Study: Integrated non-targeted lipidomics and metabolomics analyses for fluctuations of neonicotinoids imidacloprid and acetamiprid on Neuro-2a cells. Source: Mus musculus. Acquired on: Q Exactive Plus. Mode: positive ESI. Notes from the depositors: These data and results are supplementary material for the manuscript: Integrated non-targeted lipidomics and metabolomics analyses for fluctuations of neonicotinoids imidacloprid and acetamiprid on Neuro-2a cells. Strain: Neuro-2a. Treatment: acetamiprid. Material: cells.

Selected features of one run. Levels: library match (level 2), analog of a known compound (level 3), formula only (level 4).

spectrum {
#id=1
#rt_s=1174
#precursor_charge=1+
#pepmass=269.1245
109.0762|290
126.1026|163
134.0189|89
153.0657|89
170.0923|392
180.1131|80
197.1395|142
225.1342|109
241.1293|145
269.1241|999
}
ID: C11H17N4O4+; most likely C11H16N4O4 as [M+H]+. No structure assigned.
Chance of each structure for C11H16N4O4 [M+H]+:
  Cn1cncc1CC(NC(=O)CCNC=O)C(=O)O (in silico), p=23%
  other, p=77%
Peaks:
  109.0762 = C6H9N2+
  126.1026 = C6H12N3+
  153.0657 = C7H9N2O2+
  170.0923 = C7H12N3O2+
  180.1131 = C9H14N3O+
  197.1395 = C9H17N4O+
  225.1342 = C10H17N4O2+
  241.1293 = C10H17N4O3+
  269.1241 = C11H17N4O4+ (precursor)

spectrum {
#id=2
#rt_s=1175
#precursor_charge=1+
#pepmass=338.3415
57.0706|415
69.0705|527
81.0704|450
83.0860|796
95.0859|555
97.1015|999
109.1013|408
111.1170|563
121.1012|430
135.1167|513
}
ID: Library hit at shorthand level: FA 22:1 amide | C22H43NO | [M+H]+.
Peaks:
  57.0706 = C4H9+
  69.0705 = C5H9+
  81.0704 = C6H9+
  83.0860 = C6H11+
  95.0859 = C7H11+
  97.1015 = C7H13+
  109.1013 = C8H13+
  111.1170 = C8H15+
  121.1012 = C9H13+
  135.1167 = C10H15+

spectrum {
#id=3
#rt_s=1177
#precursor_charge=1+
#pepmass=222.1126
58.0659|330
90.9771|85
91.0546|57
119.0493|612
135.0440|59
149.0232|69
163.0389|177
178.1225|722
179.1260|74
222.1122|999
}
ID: The ion is C12H16NO3+.
Chance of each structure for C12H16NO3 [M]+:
  C[N+](C)(C)CC(=O)c1ccc(C(=O)O)cc1 (in silico), p=9%
  C[N+](C)(C)C(C(=O)O)C(=O)c1ccccc1 (in silico), p=7%
  other, p=84%
Peaks:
  58.0659 = C3H8N+
  91.0546 = C7H7+
  119.0493 = C8H7O+
  135.0440 = C8H7O2+
  149.0232 = C8H5O3+
  163.0389 = C9H7O3+
  178.1225 = C11H16NO+
  222.1122 = C12H16NO3+ (precursor)

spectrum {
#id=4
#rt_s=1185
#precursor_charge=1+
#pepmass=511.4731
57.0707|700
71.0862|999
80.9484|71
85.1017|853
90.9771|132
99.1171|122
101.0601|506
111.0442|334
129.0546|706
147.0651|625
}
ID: The ion is C32H63O4+.
Peaks:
  57.0707 = C4H9+
  71.0862 = C5H11+
  85.1017 = C6H13+
  99.1171 = C7H15+
  101.0601 = C5H9O2+
  111.0442 = C6H7O2+
  129.0546 = C6H9O3+
  147.0651 = C6H11O4+

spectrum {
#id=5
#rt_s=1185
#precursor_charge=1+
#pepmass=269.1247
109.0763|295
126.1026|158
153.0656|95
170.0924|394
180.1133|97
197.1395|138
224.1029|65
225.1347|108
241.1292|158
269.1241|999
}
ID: C11H17N4O4+; most likely C11H16N4O4 as [M+H]+. No structure assigned.
Chance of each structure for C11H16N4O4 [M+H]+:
  Cn1cncc1CC(NC(=O)CCNC=O)C(=O)O (in silico), p=23%
  other, p=77%
Peaks:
  109.0763 = C6H9N2+
  126.1026 = C6H12N3+
  153.0656 = C7H9N2O2+
  170.0924 = C7H12N3O2+
  180.1133 = C9H14N3O+
  197.1395 = C9H17N4O+
  224.1029 = C10H14N3O3+
  225.1347 = C10H17N4O2+
  241.1292 = C10H17N4O3+
  269.1241 = C11H17N4O4+ (precursor)

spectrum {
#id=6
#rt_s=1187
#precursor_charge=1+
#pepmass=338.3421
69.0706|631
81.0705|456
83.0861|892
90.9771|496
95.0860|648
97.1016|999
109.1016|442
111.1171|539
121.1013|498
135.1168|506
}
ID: FA 22:1 amide, C22H43NO, [M+H]+ (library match). Double-bond position and branching are not determined.
Peaks:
  69.0706 = C5H9+
  81.0705 = C6H9+
  83.0861 = C6H11+
  95.0860 = C7H11+
  97.1016 = C7H13+
  109.1016 = C8H13+
  111.1171 = C8H15+
  121.1013 = C9H13+
  135.1168 = C10H15+

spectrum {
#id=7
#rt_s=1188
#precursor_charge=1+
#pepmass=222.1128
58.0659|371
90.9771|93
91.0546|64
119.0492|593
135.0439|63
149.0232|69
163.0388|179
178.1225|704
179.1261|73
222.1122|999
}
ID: The ion is C12H16NO3+.
Chance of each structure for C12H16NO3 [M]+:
  C[N+](C)(C)CC(=O)c1ccc(C(=O)O)cc1 (in silico), p=9%
  C[N+](C)(C)C(C(=O)O)C(=O)c1ccccc1 (in silico), p=7%
  other, p=84%
Peaks:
  58.0659 = C3H8N+
  91.0546 = C7H7+
  119.0492 = C8H7O+
  135.0439 = C8H7O2+
  149.0232 = C8H5O3+
  163.0388 = C9H7O3+
  178.1225 = C11H16NO+
  222.1122 = C12H16NO3+ (precursor)

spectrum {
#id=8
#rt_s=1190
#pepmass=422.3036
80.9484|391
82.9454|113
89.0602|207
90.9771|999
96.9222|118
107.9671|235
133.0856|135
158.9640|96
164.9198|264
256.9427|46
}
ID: Unassigned.

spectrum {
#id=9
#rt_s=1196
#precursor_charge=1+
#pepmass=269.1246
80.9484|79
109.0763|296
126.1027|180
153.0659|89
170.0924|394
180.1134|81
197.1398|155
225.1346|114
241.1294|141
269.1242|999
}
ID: C11H17N4O4+; most likely C11H16N4O4 as [M+H]+. No structure assigned.
Chance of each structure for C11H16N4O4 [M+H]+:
  Cn1cncc1CC(NC(=O)CCNC=O)C(=O)O (in silico), p=23%
  other, p=77%
Peaks:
  109.0763 = C6H9N2+
  126.1027 = C6H12N3+
  153.0659 = C7H9N2O2+
  170.0924 = C7H12N3O2+
  180.1134 = C9H14N3O+
  197.1398 = C9H17N4O+
  225.1346 = C10H17N4O2+
  241.1294 = C10H17N4O3+
  269.1242 = C11H17N4O4+ (precursor)

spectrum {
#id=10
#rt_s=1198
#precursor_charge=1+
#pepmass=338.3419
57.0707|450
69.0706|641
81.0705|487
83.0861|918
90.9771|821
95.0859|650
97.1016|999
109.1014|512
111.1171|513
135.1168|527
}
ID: The ion is C22H44NO+.
Peaks:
  57.0707 = C4H9+
  69.0706 = C5H9+
  81.0705 = C6H9+
  83.0861 = C6H11+
  95.0859 = C7H11+
  97.1016 = C7H13+
  109.1014 = C8H13+
  111.1171 = C8H15+
  135.1168 = C10H15+

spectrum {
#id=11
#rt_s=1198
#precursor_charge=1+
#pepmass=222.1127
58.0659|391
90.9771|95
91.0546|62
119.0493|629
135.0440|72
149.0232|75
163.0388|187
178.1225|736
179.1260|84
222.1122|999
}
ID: The ion is C12H16NO3+.
Chance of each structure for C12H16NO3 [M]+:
  C[N+](C)(C)CC(=O)c1ccc(C(=O)O)cc1 (in silico), p=9%
  C[N+](C)(C)C(C(=O)O)C(=O)c1ccccc1 (in silico), p=7%
  other, p=84%
Peaks:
  58.0659 = C3H8N+
  91.0546 = C7H7+
  119.0493 = C8H7O+
  135.0440 = C8H7O2+
  149.0232 = C8H5O3+
  163.0388 = C9H7O3+
  178.1225 = C11H16NO+
  222.1122 = C12H16NO3+ (precursor)

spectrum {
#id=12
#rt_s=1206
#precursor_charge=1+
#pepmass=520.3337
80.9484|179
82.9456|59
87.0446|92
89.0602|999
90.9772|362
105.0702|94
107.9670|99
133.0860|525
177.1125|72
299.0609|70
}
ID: undecaethylene glycol, OCCOCCOCCOCCOCCOCCOCCOCCOCCOCCOCCO or a close isomer (C22H46O12, [M+NH4]+).
Chance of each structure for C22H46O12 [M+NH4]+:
  undecaethylene glycol, OCCOCCOCCOCCOCCOCCOCCOCCOCCOCCOCCO, p=40%
  other, p=60%
Peaks:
  87.0446 = C4H7O2+
  89.0602 = C4H9O2+
  105.0702 = C8H9+
  133.0860 = C6H13O3+
  177.1125 = C8H17O4+

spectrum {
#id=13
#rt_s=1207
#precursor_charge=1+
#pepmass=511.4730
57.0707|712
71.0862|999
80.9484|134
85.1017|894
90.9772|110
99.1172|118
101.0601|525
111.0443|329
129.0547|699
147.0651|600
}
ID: The ion is C32H63O4+.
Peaks:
  57.0707 = C4H9+
  71.0862 = C5H11+
  85.1017 = C6H13+
  99.1172 = C7H15+
  101.0601 = C5H9O2+
  111.0443 = C6H7O2+
  129.0547 = C6H9O3+
  147.0651 = C6H11O4+

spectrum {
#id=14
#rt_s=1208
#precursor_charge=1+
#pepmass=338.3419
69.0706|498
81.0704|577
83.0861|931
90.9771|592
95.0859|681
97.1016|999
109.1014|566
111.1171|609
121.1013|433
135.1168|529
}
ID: C22H43NO, seen as [M+H]+: FA 22:1 amide.
Peaks:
  69.0706 = C5H9+
  81.0704 = C6H9+
  83.0861 = C6H11+
  95.0859 = C7H11+
  97.1016 = C7H13+
  109.1014 = C8H13+
  111.1171 = C8H15+
  121.1013 = C9H13+
  135.1168 = C10H15+

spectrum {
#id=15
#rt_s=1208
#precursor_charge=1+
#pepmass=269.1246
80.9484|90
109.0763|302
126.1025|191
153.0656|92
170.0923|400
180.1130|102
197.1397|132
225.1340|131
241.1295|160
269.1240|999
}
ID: C11H17N4O4+; most likely C11H16N4O4 as [M+H]+. No structure assigned.
Chance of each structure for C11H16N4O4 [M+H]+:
  Cn1cncc1CC(NC(=O)CCNC=O)C(=O)O (in silico), p=22%
  other, p=78%
Peaks:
  109.0763 = C6H9N2+
  126.1025 = C6H12N3+
  153.0656 = C7H9N2O2+
  170.0923 = C7H12N3O2+
  180.1130 = C9H14N3O+
  197.1397 = C9H17N4O+
  241.1295 = C10H17N4O3+
  269.1240 = C11H17N4O4+ (precursor)

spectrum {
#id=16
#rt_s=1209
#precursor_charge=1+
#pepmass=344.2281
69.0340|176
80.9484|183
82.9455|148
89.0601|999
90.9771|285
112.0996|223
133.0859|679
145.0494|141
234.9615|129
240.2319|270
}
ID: Best structure, with high confidence: heptaethylene glycol, OCCOCCOCCOCCOCCOCCOCCO (C14H30O8, [M+NH4]+).
Chance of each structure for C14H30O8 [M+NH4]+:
  heptaethylene glycol, OCCOCCOCCOCCOCCOCCOCCO, p=95%
  other, p=5%
Peaks:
  69.0340 = C4H5O+
  89.0601 = C4H9O2+ (piece *CCOCCO)
  133.0859 = C6H13O3+ (piece *CCOCCOCCO)
  145.0494 = C6H9O4+

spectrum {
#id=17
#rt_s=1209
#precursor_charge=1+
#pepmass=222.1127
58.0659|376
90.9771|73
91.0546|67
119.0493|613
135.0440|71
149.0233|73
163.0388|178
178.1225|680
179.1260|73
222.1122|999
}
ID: The ion is C12H16NO3+.
Chance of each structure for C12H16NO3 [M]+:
  C[N+](C)(C)CC(=O)c1ccc(C(=O)O)cc1 (in silico), p=9%
  C[N+](C)(C)C(C(=O)O)C(=O)c1ccccc1 (in silico), p=7%
  other, p=84%
Peaks:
  58.0659 = C3H8N+
  91.0546 = C7H7+
  119.0493 = C8H7O+
  135.0440 = C8H7O2+
  149.0233 = C8H5O3+
  163.0388 = C9H7O3+
  178.1225 = C11H16NO+
  222.1122 = C12H16NO3+ (precursor)

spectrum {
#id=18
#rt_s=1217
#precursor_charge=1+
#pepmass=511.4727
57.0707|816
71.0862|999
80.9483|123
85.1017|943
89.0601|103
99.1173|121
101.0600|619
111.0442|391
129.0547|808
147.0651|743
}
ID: The ion is C32H63O4+. Class: Fatty Acyls.
Peaks:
  57.0707 = C4H9+
  71.0862 = C5H11+
  85.1017 = C6H13+
  99.1173 = C7H15+
  101.0600 = C5H9O2+
  111.0442 = C6H7O2+
  129.0547 = C6H9O3+
  147.0651 = C6H11O4+

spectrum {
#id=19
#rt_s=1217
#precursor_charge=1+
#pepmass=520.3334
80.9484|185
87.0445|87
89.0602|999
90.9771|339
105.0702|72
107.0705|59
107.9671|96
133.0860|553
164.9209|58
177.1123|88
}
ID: undecaethylene glycol, OCCOCCOCCOCCOCCOCCOCCOCCOCCOCCOCCO or a close isomer (C22H46O12, [M+NH4]+). Class: Organooxygen compounds.
Chance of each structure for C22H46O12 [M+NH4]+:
  undecaethylene glycol, OCCOCCOCCOCCOCCOCCOCCOCCOCCOCCOCCO, p=41%
  other, p=59%
Peaks:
  87.0445 = C4H7O2+
  89.0602 = C4H9O2+
  105.0702 = C8H9+
  107.0705 = C4H11O3+
  133.0860 = C6H13O3+
  177.1123 = C8H17O4+

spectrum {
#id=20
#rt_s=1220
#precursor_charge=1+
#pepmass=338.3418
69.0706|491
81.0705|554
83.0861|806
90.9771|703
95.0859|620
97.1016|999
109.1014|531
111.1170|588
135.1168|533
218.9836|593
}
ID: The ion is C22H44NO+.
Peaks:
  69.0706 = C5H9+
  81.0705 = C6H9+
  83.0861 = C6H11+
  95.0859 = C7H11+
  97.1016 = C7H13+
  109.1014 = C8H13+
  111.1170 = C8H15+
  135.1168 = C10H15+

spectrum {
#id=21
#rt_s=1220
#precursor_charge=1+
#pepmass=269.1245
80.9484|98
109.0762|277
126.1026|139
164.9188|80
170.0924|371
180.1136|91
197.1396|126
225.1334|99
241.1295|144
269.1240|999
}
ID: C11H17N4O4+; most likely C11H16N4O4 as [M+H]+. No structure assigned. Class: Carboxylic acids and derivatives.
Chance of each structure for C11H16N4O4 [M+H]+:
  Cn1cncc1CC(NC(=O)CCNC=O)C(=O)O (in silico), p=22%
  other, p=78%
Peaks:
  109.0762 = C6H9N2+
  126.1026 = C6H12N3+
  170.0924 = C7H12N3O2+
  180.1136 = C9H14N3O+
  197.1396 = C9H17N4O+
  241.1295 = C10H17N4O3+
  269.1240 = C11H17N4O4+ (precursor)

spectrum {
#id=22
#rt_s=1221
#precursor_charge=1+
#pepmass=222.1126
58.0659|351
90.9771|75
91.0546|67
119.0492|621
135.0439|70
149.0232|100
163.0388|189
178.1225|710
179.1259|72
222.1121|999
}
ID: The ion is C12H16NO3+.
Chance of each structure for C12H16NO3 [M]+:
  C[N+](C)(C)CC(=O)c1ccc(C(=O)O)cc1 (in silico), p=9%
  C[N+](C)(C)C(C(=O)O)C(=O)c1ccccc1 (in silico), p=7%
  other, p=84%
Peaks:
  58.0659 = C3H8N+
  91.0546 = C7H7+
  119.0492 = C8H7O+
  135.0439 = C8H7O2+
  149.0232 = C8H5O3+
  163.0388 = C9H7O3+
  178.1225 = C11H16NO+
  222.1121 = C12H16NO3+ (precursor)

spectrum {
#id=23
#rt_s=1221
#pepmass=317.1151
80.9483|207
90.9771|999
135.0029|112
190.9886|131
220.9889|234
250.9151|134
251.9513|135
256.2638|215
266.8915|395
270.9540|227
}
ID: No confident match or formula.

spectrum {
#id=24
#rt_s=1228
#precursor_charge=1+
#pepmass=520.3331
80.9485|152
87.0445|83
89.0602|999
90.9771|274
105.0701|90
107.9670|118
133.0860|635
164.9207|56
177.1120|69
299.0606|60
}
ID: undecaethylene glycol, OCCOCCOCCOCCOCCOCCOCCOCCOCCOCCOCCO or a close isomer (C22H46O12, [M+NH4]+). Class: Organooxygen compounds.
Chance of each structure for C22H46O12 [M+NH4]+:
  undecaethylene glycol, OCCOCCOCCOCCOCCOCCOCCOCCOCCOCCOCCO, p=41%
  other, p=59%
Peaks:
  87.0445 = C4H7O2+
  89.0602 = C4H9O2+
  105.0701 = C8H9+
  133.0860 = C6H13O3+
  177.1120 = C8H17O4+

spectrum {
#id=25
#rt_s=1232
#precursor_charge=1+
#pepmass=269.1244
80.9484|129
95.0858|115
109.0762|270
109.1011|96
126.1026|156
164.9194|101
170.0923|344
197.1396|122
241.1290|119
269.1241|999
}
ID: C11H17N4O4+; most likely C11H16N4O4 as [M+H]+. No structure assigned. Class: Carboxylic acids and derivatives.
Chance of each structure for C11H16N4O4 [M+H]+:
  Cn1cncc1CC(NC(=O)CCNC=O)C(=O)O (in silico), p=22%
  other, p=78%
Peaks:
  95.0858 = C7H11+
  109.0762 = C6H9N2+
  109.1011 = C8H13+
  126.1026 = C6H12N3+
  170.0923 = C7H12N3O2+
  197.1396 = C9H17N4O+
  241.1290 = C10H17N4O3+
  269.1241 = C11H17N4O4+ (precursor)

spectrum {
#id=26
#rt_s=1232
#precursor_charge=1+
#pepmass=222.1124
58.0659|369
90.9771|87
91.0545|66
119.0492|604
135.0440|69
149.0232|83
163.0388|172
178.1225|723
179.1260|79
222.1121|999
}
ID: The ion is C12H16NO3+.
Chance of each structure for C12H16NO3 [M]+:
  C[N+](C)(C)CC(=O)c1ccc(C(=O)O)cc1 (in silico), p=9%
  C[N+](C)(C)C(C(=O)O)C(=O)c1ccccc1 (in silico), p=7%
  other, p=84%
Peaks:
  58.0659 = C3H8N+
  91.0545 = C7H7+
  119.0492 = C8H7O+
  135.0440 = C8H7O2+
  149.0232 = C8H5O3+
  163.0388 = C9H7O3+
  178.1225 = C11H16NO+
  222.1121 = C12H16NO3+ (precursor)

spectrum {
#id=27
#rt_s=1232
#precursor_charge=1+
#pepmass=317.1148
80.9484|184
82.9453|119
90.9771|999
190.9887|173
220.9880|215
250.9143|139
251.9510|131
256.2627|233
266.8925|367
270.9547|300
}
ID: No confident match or formula.

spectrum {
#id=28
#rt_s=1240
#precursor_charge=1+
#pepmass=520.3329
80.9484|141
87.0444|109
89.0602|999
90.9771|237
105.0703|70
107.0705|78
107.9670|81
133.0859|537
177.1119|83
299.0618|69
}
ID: Tentative: undecaethylene glycol (C22H46O12, [M+NH4]+), OCCOCCOCCOCCOCCOCCOCCOCCOCCOCCOCCO, or a close isomer.
Peaks:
  87.0444 = C4H7O2+
  89.0602 = C4H9O2+
  133.0859 = C6H13O3+
  177.1119 = C8H17O4+

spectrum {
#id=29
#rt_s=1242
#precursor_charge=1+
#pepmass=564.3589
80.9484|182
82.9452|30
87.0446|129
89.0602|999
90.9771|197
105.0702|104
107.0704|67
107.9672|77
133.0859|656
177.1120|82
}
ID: Formula C24H50O13, ion [M+NH4]+. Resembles dodecaethylene glycol (OCCOCCOCCOCCOCCOCCOCCOCCOCCOCCOCCOCCO) but not peak for peak; possibly an isomer.
Peaks:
  87.0446 = C4H7O2+
  89.0602 = C4H9O2+
  133.0859 = C6H13O3+
  177.1120 = C8H17O4+

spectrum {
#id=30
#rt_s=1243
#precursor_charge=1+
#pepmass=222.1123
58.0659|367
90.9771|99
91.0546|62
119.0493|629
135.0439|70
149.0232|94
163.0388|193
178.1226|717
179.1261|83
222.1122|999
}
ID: The ion is C12H16NO3+.
Chance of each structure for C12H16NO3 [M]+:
  C[N+](C)(C)CC(=O)c1ccc(C(=O)O)cc1 (in silico), p=9%
  C[N+](C)(C)C(C(=O)O)C(=O)c1ccccc1 (in silico), p=7%
  other, p=84%
Peaks:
  58.0659 = C3H8N+
  91.0546 = C7H7+
  119.0493 = C8H7O+
  135.0439 = C8H7O2+
  149.0232 = C8H5O3+
  163.0388 = C9H7O3+
  178.1226 = C11H16NO+
  222.1122 = C12H16NO3+ (precursor)

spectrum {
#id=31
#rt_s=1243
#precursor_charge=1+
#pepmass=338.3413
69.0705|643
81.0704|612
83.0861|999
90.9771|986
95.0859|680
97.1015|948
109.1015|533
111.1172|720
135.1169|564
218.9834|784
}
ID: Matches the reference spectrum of FA 22:1 amide: C22H43NO, ion [M+H]+. Double-bond position and branching are not determined.
Peaks:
  69.0705 = C5H9+
  81.0704 = C6H9+
  83.0861 = C6H11+
  95.0859 = C7H11+
  97.1015 = C7H13+
  109.1015 = C8H13+
  111.1172 = C8H15+
  135.1169 = C10H15+

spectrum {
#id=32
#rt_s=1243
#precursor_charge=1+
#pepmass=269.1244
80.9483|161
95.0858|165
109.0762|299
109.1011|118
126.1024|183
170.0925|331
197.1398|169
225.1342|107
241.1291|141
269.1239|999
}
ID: C11H17N4O4+; most likely C11H16N4O4 as [M+H]+. No structure assigned.
Chance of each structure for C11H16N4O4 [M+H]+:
  Cn1cncc1CC(NC(=O)CCNC=O)C(=O)O (in silico), p=22%
  other, p=78%
Peaks:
  95.0858 = C7H11+
  109.0762 = C6H9N2+
  109.1011 = C8H13+
  126.1024 = C6H12N3+
  170.0925 = C7H12N3O2+
  197.1398 = C9H17N4O+
  225.1342 = C10H17N4O2+
  241.1291 = C10H17N4O3+
  269.1239 = C11H17N4O4+ (precursor)

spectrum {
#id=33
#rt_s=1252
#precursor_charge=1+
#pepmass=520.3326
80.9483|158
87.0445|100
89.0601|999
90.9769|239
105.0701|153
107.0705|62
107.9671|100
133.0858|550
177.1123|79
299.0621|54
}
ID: undecaethylene glycol, OCCOCCOCCOCCOCCOCCOCCOCCOCCOCCOCCO or a close isomer (C22H46O12, [M+NH4]+).
Chance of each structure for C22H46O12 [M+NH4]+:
  undecaethylene glycol, OCCOCCOCCOCCOCCOCCOCCOCCOCCOCCOCCO, p=41%
  other, p=59%
Peaks:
  87.0445 = C4H7O2+
  89.0601 = C4H9O2+
  105.0701 = C8H9+
  107.0705 = C4H11O3+
  133.0858 = C6H13O3+
  177.1123 = C8H17O4+

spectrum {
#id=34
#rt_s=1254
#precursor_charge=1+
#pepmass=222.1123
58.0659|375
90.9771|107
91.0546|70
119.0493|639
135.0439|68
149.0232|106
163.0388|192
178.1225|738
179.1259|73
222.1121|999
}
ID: The ion is C12H16NO3+.
Chance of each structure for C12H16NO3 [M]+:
  C[N+](C)(C)CC(=O)c1ccc(C(=O)O)cc1 (in silico), p=9%
  C[N+](C)(C)C(C(=O)O)C(=O)c1ccccc1 (in silico), p=7%
  other, p=84%
Peaks:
  58.0659 = C3H8N+
  91.0546 = C7H7+
  119.0493 = C8H7O+
  135.0439 = C8H7O2+
  149.0232 = C8H5O3+
  163.0388 = C9H7O3+
  178.1225 = C11H16NO+
  222.1121 = C12H16NO3+ (precursor)
